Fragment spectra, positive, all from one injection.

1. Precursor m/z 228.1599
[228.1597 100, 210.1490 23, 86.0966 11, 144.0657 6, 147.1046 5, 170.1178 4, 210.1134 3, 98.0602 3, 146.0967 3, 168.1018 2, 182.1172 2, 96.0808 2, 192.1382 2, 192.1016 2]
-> C12H22NO3+; most likely C12H21NO3 as [M+H]+. No structure assigned. Observed at 58 s.

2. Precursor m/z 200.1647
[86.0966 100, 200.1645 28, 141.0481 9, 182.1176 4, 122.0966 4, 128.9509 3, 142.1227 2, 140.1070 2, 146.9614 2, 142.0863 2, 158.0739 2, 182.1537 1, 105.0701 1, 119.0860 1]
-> Best ion formula, uncertain: C11H22NO2+. Observed at 66 s.

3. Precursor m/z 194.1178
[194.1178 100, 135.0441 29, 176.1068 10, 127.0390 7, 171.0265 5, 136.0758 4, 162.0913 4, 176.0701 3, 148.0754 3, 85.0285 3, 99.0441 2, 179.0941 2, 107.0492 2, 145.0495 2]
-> Composition C11H16NO2+; not identified further. Observed at 63 s.

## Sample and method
Source given for the study: environmental samples
MS platform: Q Exactive
Preparation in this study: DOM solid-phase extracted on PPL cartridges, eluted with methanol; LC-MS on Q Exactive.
Extract: PPL solid-phase extraction, methanol
Material: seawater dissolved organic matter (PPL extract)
Setting: water depth 12 m
Dataset: DOM - Patagonia Fjord
